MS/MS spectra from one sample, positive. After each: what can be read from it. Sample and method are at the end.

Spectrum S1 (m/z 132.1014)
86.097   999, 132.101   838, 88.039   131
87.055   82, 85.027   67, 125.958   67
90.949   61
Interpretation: Assigned ions: 88.039 C3H6NO2+, 86.097 C5H12N+. C6H14NO2+; most likely C6H13NO2 as [M+H]+. No structure assigned. Likely class: Carboxylic acids and derivatives. Retention time: 0.3 min.
Chance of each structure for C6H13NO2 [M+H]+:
- Leucine, CC(C)CC(N)C(=O)O 47%
- 2-(propylamino)propanoic acid, CCCNC(C)C(=O)O 4%
- 2-(propan-2-ylamino)propanoic acid, CC(C)NC(C)C(=O)O 4%
- none of these 45%

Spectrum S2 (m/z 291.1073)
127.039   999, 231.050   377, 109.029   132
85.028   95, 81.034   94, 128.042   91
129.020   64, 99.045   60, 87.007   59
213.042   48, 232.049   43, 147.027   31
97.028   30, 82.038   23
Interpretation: Composition C12H19O8+; not identified further. Likely class: Organooxygen compounds. Retention time: 1.4 min.
Chance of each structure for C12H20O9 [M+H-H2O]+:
- CC(C)OC1OC(COC(=O)CC(=O)O)C(O)C(O)C1O (in silico) 18%
- none of these 82%

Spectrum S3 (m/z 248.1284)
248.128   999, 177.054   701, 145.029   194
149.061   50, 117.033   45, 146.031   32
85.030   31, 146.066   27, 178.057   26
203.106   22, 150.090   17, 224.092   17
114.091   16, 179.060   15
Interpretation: Composition C14H18NO3+; not identified further. Another ion of the same compound would help confirm this. Retention time: 1.5 min.

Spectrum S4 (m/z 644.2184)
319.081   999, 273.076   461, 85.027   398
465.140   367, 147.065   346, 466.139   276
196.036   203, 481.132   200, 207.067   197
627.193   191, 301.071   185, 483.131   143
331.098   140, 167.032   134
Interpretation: Fragments: 466.139 C14H28NO16+, 465.140 C22H25O11+, 319.081 C16H15O7+, 273.076 C15H13O5+, 147.065 C6H11O4+, 85.027 C4H5O2+. Composition C28H38NO16+; not identified further. Retention time: 2.0 min.

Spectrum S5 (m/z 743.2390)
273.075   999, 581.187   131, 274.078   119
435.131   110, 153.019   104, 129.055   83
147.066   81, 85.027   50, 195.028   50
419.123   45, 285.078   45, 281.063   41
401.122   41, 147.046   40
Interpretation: Peaks explained: 581.187 C27H33O14+, 273.075 C15H13O5+, 153.019 C7H5O4+, 129.055 C6H9O3+. C33H43O19+; most likely C33H42O19 as [M+H]+. No structure assigned. Likely class: Flavonoids. Retention time: 2.1 min.

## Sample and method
Organism: Citrus sinensis
Instrument: maXis 4G
Preparation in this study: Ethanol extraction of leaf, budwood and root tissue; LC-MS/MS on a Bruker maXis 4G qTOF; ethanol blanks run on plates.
This injection: disease rating: 3; genotype: rootstock 897 (Cleo x Flying Dragon Trifoliate); extract: ethanol; health: Sick; strain: Ruby Red scion; setting: orchard grove; material: Budwood
Data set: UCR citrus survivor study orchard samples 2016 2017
